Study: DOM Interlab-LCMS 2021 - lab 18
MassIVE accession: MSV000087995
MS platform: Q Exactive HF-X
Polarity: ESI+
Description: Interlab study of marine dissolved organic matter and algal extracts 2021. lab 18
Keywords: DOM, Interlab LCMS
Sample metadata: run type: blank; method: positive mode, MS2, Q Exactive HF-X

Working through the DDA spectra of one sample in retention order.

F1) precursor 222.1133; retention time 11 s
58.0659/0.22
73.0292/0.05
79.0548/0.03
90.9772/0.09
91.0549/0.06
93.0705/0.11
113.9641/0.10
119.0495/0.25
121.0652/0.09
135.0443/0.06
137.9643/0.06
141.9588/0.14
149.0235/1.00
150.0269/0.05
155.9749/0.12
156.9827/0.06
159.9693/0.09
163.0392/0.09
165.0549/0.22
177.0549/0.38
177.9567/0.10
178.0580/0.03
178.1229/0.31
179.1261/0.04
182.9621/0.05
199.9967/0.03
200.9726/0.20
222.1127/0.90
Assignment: The ion is C12H16NO3+.
Possible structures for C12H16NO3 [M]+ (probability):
- C[N+](C)(C)CC(=O)c1ccc(C(=O)O)cc1 (in silico), p=0.10
- [2-(1,3-benzodioxol-5-yl)-2-oxoethyl]-trimethylazanium, C[N+](C)(C)CC(=O)c1ccc2c(c1)OCO2, p=0.03
- something else, p=0.87
Annotated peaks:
- 222.1127 precursor
- 178.1229 C11H16NO+
- 177.0549 C10H9O3+
- 165.0549 C9H9O3+
- 163.0392 C9H7O3+
- 149.0235 C8H5O3+
- 135.0443 C8H7O2+
- 121.0652 C8H9O+
- 119.0495 C8H7O+
- 93.0705 C7H9+
- 91.0549 C7H7+
- 73.0292 C3H5O2+
- 58.0659 C3H8N+

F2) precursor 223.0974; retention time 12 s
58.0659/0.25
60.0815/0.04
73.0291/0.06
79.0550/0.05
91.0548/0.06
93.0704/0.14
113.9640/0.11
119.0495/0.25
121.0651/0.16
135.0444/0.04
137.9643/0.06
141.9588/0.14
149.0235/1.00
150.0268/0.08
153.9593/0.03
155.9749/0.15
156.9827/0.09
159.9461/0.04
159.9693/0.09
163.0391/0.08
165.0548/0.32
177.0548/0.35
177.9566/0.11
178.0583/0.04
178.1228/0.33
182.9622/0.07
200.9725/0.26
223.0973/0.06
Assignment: C12H15O4+; most likely C12H14O4 as [M+H]+. No structure assigned.
Annotated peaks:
- 223.0973 precursor
- 177.0548 C10H9O3+
- 165.0548 C9H9O3+
- 163.0391 C9H7O3+
- 149.0235 C8H5O3+
- 135.0444 C8H7O2+
- 121.0651 C8H9O+
- 119.0495 C8H7O+
- 93.0704 C7H9+
- 91.0548 C7H7+
- 79.0550 C6H7+
- 73.0291 C3H5O2+

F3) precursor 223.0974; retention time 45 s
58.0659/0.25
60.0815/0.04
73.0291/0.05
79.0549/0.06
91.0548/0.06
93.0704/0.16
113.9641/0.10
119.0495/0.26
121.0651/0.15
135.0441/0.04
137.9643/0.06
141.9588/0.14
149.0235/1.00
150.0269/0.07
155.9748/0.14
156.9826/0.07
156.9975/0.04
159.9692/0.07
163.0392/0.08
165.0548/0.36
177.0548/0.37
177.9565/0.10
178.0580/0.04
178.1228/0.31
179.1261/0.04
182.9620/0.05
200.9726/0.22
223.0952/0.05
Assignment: C12H15O4+; most likely C12H14O4 as [M+H]+. No structure assigned.
Annotated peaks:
- 223.0952 precursor
- 177.0548 C10H9O3+
- 165.0548 C9H9O3+
- 163.0392 C9H7O3+
- 149.0235 C8H5O3+
- 135.0441 C8H7O2+
- 121.0651 C8H9O+
- 119.0495 C8H7O+
- 93.0704 C7H9+
- 91.0548 C7H7+
- 79.0549 C6H7+
- 73.0291 C3H5O2+

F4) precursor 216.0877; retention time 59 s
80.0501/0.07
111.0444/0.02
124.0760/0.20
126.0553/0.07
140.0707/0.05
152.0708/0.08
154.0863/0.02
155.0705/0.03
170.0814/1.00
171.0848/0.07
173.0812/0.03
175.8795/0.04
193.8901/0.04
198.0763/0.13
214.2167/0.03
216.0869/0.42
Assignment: C9H14NO5+; most likely C9H13NO5 as [M+H]+. No structure assigned.
Annotated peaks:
- 216.0869 precursor
- 198.0763 C9H12NO4+
- 170.0814 C8H12NO3+
- 152.0708 C8H10NO2+
- 140.0707 C7H10NO2+
- 126.0553 C6H8NO2+
- 124.0760 C7H10NO+
- 80.0501 C5H6N+

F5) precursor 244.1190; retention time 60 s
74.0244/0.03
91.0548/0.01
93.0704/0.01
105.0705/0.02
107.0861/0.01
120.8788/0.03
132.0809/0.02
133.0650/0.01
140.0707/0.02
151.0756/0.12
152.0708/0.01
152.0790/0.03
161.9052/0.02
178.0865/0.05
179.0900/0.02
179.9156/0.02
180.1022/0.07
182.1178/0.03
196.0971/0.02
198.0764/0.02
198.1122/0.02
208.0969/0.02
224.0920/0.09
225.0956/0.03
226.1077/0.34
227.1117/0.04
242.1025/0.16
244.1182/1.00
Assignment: C11H18NO5+; most likely C11H17NO5 as [M+H]+. No structure assigned.
Annotated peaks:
- 244.1182 precursor
- 226.1077 C11H16NO4+
- 208.0969 C11H14NO3+
- 198.1122 C10H16NO3+
- 198.0764 C9H12NO4+
- 196.0971 C10H14NO3+
- 182.1178 C10H16NO2+
- 180.1022 C10H14NO2+
- 178.0865 C10H12NO2+
- 151.0756 C9H11O2+
- 140.0707 C7H10NO2+
- 132.0809 C9H10N+
- 105.0705 C8H9+
- 74.0244 C2H4NO2+
